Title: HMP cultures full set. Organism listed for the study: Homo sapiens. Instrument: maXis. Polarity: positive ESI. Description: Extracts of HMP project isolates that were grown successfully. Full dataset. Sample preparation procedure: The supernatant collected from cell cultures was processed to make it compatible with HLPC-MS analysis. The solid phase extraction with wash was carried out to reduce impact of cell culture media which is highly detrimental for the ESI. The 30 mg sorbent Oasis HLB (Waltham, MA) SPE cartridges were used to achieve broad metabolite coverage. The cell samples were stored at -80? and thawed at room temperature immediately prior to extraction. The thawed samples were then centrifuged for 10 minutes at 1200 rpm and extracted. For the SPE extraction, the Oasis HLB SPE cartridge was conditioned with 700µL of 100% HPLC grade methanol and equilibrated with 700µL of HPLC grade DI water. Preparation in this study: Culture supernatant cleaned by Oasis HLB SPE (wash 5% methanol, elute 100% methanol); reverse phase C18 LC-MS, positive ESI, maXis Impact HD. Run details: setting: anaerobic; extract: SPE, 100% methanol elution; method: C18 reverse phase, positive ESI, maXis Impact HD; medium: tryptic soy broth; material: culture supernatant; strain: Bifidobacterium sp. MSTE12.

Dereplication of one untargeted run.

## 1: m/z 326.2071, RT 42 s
(86.0956,12%) = C5H12N+,
(110.0714,6%) = C5H8N3+,
(116.0689,12%),
(136.0758,8%) = C8H10NO+,
(183.1490,20%) = C10H19N2O+,
(186.1243,17%),
(211.1435,31%) = C11H19N2O2+,
(213.1228,100%) = C10H17N2O3+,
(214.1251,12%),
(326.2085,18%) = C16H28N3O4+ precursor
-> Ion C16H28N3O4+, likely [M+H]+ of C16H27N3O4; structure open. Class: Polypeptides.
Candidates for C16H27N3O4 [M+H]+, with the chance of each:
- Ile-Pro-Pro, CCC(C)C(N)C(=O)N1CCCC1C(=O)N1CCCC1C(=O)O: 0.47
- Leu-Pro-Pro, CC(C)CC(N)C(=O)N1CCCC1C(=O)N1CCCC1C(=O)O: 0.32
- not listed: 0.21

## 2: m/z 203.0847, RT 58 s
(99.0548,5%) = C4H7N2O+,
(118.0649,6%) = C8H8N+,
(127.0866,10%) = C6H11N2O+,
(146.0585,8%),
(155.0811,100%) = C7H11N2O2+,
(156.0852,6%),
(188.0700,37%),
(203.0829,6%) = C8H15N2O2S+ precursor
-> Ion C8H15N2O2S+, likely [M+H]+ of C8H14N2O2S; structure open.

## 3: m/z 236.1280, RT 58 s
(86.0962,6%) = C5H12N+,
(103.0508,3%),
(118.0636,8%) = C8H8N+,
(119.0716,17%) = C8H9N+•,
(120.0793,10%) = C8H10N+,
(172.1126,9%) = C12H14N+,
(190.1226,100%) = C12H16NO+,
(191.1257,13%),
(218.1109,4%),
(236.1269,47%) = C13H18NO3+ precursor
-> Ion C13H18NO3+, likely [M+H]+ of C13H17NO3; structure open. Class: Carboxylic acids and derivatives.
Candidates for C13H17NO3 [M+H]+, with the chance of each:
- CC(=O)C(C)NC(Cc1ccccc1)C(=O)O (in silico): 0.19
- not listed: 0.81

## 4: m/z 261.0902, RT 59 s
(84.0449,43%) = C4H6NO+,
(84.0807,36%) = C5H10N+,
(86.0957,62%) = C5H12N+,
(110.0693,21%),
(150.0574,100%) = C5H12NO2S+,
(157.1334,59%) = C8H17N2O+,
(167.0808,100%) = C8H11N2O2+,
(213.0860,39%) = C9H13N2O4+,
(244.1630,36%),
(245.0904,24%)
-> Ion C10H17N2O4S+, likely [M+H]+ of C10H16N2O4S; structure open. Class: Carboxylic acids and derivatives.
Candidates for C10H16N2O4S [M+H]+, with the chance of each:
- PyroGlu-Met, CSCCC(NC(=O)C1CCC(=O)N1)C(=O)O: 0.24
- not listed: 0.76

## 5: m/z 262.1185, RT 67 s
(86.0952,19%) = C5H12N+,
(91.0530,58%) = C7H7+,
(120.0783,16%),
(157.1330,24%),
(158.0569,10%),
(175.0848,44%) = C10H11N2O+,
(203.0819,39%) = C11H11N2O2+,
(244.1680,11%),
(245.0902,100%) = C13H13N2O3+,
(246.0936,20%)
-> Ion C13H16N3O3+, likely [M+H]+ of C13H15N3O3; structure open.
Candidates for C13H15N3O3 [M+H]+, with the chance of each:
- 2-[(2S,5S)-5-benzyl-3,6-dioxopiperazin-2-yl]acetamide, NC(=O)CC1NC(=O)C(Cc2ccccc2)NC1=O (in silico): 0.21
- not listed: 0.79

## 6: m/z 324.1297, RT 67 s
(85.0279,21%) = C4H5O2+,
(110.0703,11%) = C5H8N3+,
(120.0794,22%) = C8H10N+,
(136.0610,100%),
(141.0542,19%) = C7H9O3+,
(189.0744,27%) = C8H13O5+,
(211.1431,14%),
(213.1231,31%) = C10H17N2O3+,
(219.1453,9%),
(223.1072,12%) = C11H15N2O3+
-> Ion C13H18N5O5+, likely [M+H]+ of C13H17N5O5; structure open. Class: Purine nucleosides.
Candidates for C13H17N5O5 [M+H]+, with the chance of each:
- CCC(=O)OC1C(O)C(CO)OC1n1cnc2c(N)ncnc21: 0.17
- CCOC1OC2C(CO)OC(n3cnc4c(N)ncnc43)C2O1: 0.12
- not listed: 0.71

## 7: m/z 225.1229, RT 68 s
(84.0446,47%) = C4H6NO+,
(86.0950,62%) = C5H12N+,
(129.0670,11%),
(134.0948,70%) = C9H12N+,
(144.0796,41%) = C10H10N+,
(161.1066,53%) = C10H13N2+,
(170.1500,14%),
(197.1275,100%) = C10H17N2O2+,
(215.1275,14%),
(225.1236,44%) = C11H17N2O3+ precursor
-> Ion formula C11H17N2O3+; adduct and structure open.
Candidates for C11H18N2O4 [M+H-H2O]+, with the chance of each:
- Pyroglutamylleucine, CC(C)CC(NC(=O)C1CCC(=O)N1)C(=O)O: 0.17
- CC(C)CC1NC(=O)C(CCC(=O)O)NC1=O: 0.06
- 3-(5-butan-2-yl-3,6-dioxopiperazin-2-yl)propanoic acid, CCC(C)C1NC(=O)C(CCC(=O)O)NC1=O: 0.04
- not listed: 0.73

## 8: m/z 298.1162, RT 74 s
(84.0795,15%) = C5H10N+,
(86.0957,12%) = C5H12N+,
(110.0689,34%) = C3H9N3Na+,
(116.0693,45%) = C5H10NO2+,
(136.0758,20%) = C8H10NO+,
(137.0780,21%),
(190.0635,10%) = C12H9NNa+,
(226.1176,11%) = C10H16N3O3+,
(296.1579,9%),
(298.1136,100%) = C14H17N3NaO3+ precursor
-> Ion formula C14H17N3NaO3+; adduct and structure open. Class: Carboxylic acids and derivatives. This ion alone may not settle the call.

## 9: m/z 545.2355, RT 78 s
(125.0702,18%) = C6H9N2O+,
(130.0630,9%),
(159.0915,29%) = C10H11N2+,
(170.0598,9%) = C11H8NO+,
(256.1440,31%) = C15H18N3O+,
(262.1030,12%) = C9H16N3O6+,
(284.1394,48%) = C16H18N3O2+,
(399.1675,25%),
(448.1815,15%) = C20H26N5O7+,
(545.2357,100%) = C25H33N6O8+ precursor
-> Ion C25H33N6O8+, likely [M+H]+ of C25H32N6O8; structure open. Class: Polypeptides.
Candidates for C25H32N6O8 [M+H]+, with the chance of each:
- NC(=O)CCC(NC(=O)C(CC(=O)O)NC(=O)C(Cc1c[nH]c2ccccc12)NC(=O)C1CCCN1)C(=O)O (in silico): 0.21
- not listed: 0.79

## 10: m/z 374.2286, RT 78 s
(84.0802,9%) = C5H10N+,
(86.0960,73%) = C5H12N+,
(116.0702,43%) = C5H10NO2+,
(119.0473,11%) = C6H5N3+•,
(136.0755,100%) = C8H10NO+,
(148.0608,13%) = C5H10NO4+,
(199.1807,63%) = C11H23N2O+,
(227.1758,34%) = C12H23N2O2+,
(235.1448,31%),
(261.1451,46%) = C11H21N2O5+
-> Ion C17H32N3O6+, likely [M+H]+ of C17H31N3O6; structure open.
Candidates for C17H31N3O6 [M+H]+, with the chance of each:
- Leu-Leu-Glu, CC(C)CC(N)C(=O)NC(CC(C)C)C(=O)NC(CCC(=O)O)C(=O)O: 0.09
- Leu-Ile-Glu, CCC(C)C(NC(=O)C(N)CC(C)C)C(=O)NC(CCC(=O)O)C(=O)O: 0.06
- Ile-Leu-Glu, CCC(C)C(N)C(=O)NC(CC(C)C)C(=O)NC(CCC(=O)O)C(=O)O: 0.05
- Ile-Ile-Glu, CCC(C)C(N)C(=O)NC(C(=O)NC(CCC(=O)O)C(=O)O)C(C)CC: 0.04
- not listed: 0.76

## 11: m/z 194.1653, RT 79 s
(120.0787,11%),
(121.0744,26%),
(122.0832,21%) = C7H10N2+•,
(129.1029,16%),
(135.0406,10%),
(135.0933,9%),
(136.1103,18%),
(149.1081,13%) = C9H13N2+,
(177.1376,100%) = C11H17N2+,
(194.1639,88%) = C11H20N3+ precursor
-> Ion C11H20N3+, likely [M+H]+ of C11H19N3; structure open.

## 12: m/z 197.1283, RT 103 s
(84.0810,20%) = C5H10N+,
(98.0589,3%) = C5H8NO+,
(116.0691,13%) = C5H10NO2+,
(120.0796,7%) = C8H10N+,
(124.1128,2%) = C8H14N+,
(129.1014,27%) = C6H13N2O+,
(130.1044,2%),
(154.0741,2%),
(169.1333,6%) = C9H17N2O+,
(197.1280,100%) = C10H17N2O2+ precursor
-> Ion formula C10H17N2O2+; adduct and structure open.

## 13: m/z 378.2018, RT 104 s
(86.0947,6%),
(136.0756,16%) = C8H10NO+,
(169.1339,15%) = C9H17N2O+,
(182.0824,5%),
(197.1271,14%) = C10H17N2O2+,
(235.1430,7%) = C13H19N2O2+,
(261.0883,5%),
(279.1336,100%) = C14H19N2O4+,
(280.1369,13%),
(378.2002,26%) = C19H28N3O5+ precursor
-> Ion C19H28N3O5+, likely [M+H]+ of C19H27N3O5; structure open. Class: Carboxylic acids and derivatives.
Candidates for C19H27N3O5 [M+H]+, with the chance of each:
- Val-Tyr-Pro, CC(C)C(N)C(=O)NC(Cc1ccc(O)cc1)C(=O)N1CCCC1C(=O)O: 0.12
- Val-Pro-Tyr, CC(C)C(N)C(=O)N1CCCC1C(=O)NC(Cc1ccc(O)cc1)C(=O)O: 0.07
- not listed: 0.81

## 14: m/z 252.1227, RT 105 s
(84.0783,13%),
(86.0960,16%) = C5H12N+,
(103.0540,10%) = C8H7+,
(107.0484,9%) = C7H7O+,
(119.0710,27%) = C5H11O3+,
(120.0815,35%) = C8H10N+,
(146.0954,80%) = C10H12N+,
(147.0987,12%),
(206.1163,100%) = C12H16NO2+,
(252.1225,22%) = C13H18NO4+ precursor
-> Ion C13H18NO4+, likely [M+H]+ of C13H17NO4; structure open. Class: Carboxylic acids and derivatives.

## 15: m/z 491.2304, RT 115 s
(116.0699,41%) = C5H10NO2+,
(120.0801,69%) = C8H10N+,
(121.0829,5%),
(217.1340,8%) = C13H17N2O+,
(244.1273,15%),
(245.1290,11%) = C14H17N2O2+,
(263.1385,100%) = C14H19N2O3+,
(264.1420,16%),
(341.1827,12%),
(488.2508,5%)
-> Ion C24H35N4O5S+, likely [M+H]+ of C24H34N4O5S; structure open. Class: Polypeptides.
Candidates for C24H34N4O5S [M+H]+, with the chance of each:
- CSCCC(NC(=O)C1CCCN1)C(=O)NC(Cc1ccccc1)C(=O)N1CCCC1C(=O)O (in silico): 0.15
- not listed: 0.85

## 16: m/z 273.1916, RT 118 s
(86.0964,8%) = C5H12N+,
(99.0797,6%) = C6H11O+,
(112.0875,7%) = C5H10N3+,
(116.0670,13%),
(158.0927,10%) = C6H12N3O2+,
(175.1181,14%) = C6H15N4O2+,
(183.1123,5%) = C9H15N2O2+,
(214.1432,7%) = C11H20NO3+,
(256.1655,14%) = C12H22N3O3+,
(273.1915,100%) = C12H25N4O3+ precursor
-> Ion C12H25N4O3+, likely [M+H]+ of C12H24N4O3; structure open. Class: Carboxylic acids and derivatives.
Candidates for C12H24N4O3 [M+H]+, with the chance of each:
- Arg-C6:0, CCCCCC(=O)NC(CCCNC(=N)N)C(=O)O (in silico): 0.10
- CC(C)CCC(=O)NC(CCCNC(=N)N)C(=O)O (in silico): 0.03
- not listed: 0.87

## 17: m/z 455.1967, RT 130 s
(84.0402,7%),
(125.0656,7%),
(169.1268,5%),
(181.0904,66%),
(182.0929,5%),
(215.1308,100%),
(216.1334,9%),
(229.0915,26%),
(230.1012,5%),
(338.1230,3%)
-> No confident match or formula.

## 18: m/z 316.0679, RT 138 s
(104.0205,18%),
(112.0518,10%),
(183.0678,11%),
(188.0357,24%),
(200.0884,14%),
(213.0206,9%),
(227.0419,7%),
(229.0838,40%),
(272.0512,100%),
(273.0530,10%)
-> Unknown.

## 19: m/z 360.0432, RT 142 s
(104.0089,16%),
(116.0217,13%),
(120.0305,15%) = C6H4N2O+•,
(213.0347,26%),
(217.0430,41%) = C11H9N2OS+,
(229.0053,12%),
(229.0591,100%) = C12H9N2O3+,
(230.0620,10%),
(245.0263,31%),
(360.0441,40%) = C16H11FN3O4S+ precursor
-> Formula only (level 4): ion C16H11FN3O4S+; adduct uncertain.

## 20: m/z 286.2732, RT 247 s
(81.0684,2%),
(85.1006,3%) = C6H13+,
(95.0855,2%) = C7H11+,
(109.1007,2%) = C8H13+,
(240.2667,5%) = C16H34N+,
(250.2519,2%) = C17H32N+,
(256.2635,19%) = C16H34NO+,
(268.2638,17%) = C17H34NO+,
(269.2679,3%),
(286.2730,100%) = C17H36NO2+ precursor
-> Ion C17H36NO2+, likely [M+H]+ of C17H35NO2; structure open.
Candidates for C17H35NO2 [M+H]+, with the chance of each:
- 3-dehydro-15-methylhexadecasphinganine, CC(C)CCCCCCCCCCCC(=O)C(N)CO: 0.16
- 2-amino-1-hydroxyheptadecan-3-one, CCCCCCCCCCCCCCC(=O)C(N)CO: 0.07
- not listed: 0.77

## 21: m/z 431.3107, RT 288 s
(106.0495,89%) = C3H8NO3+,
(145.0599,88%) = C5H9N2O3+,
(163.0710,32%) = C5H11N2O4+,
(251.2334,35%),
(280.2625,24%) = C18H34NO+,
(298.2727,22%) = C18H36NO2+,
(326.2675,100%) = C19H36NO3+,
(395.2863,27%) = C22H39N2O4+,
(413.2951,50%),
(414.3055,23%)
-> Ion C22H43N2O6+, likely [M+H]+ of C22H42N2O6; structure open. Class: Carboxylic acids and derivatives.
Candidates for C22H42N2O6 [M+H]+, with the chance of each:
- N-3-hydroxy-13-methyl-hexadecanoyl glycyl-serine, CC(C)CCCCCCCCCCCC(O)CC(=O)NCC(=O)NC(CO)C(=O)O: 0.46
- CCCCCCCCCCCCCCC(O)CC(=O)NCC(=O)NC(CO)C(=O)O (in silico): 0.04
- not listed: 0.50
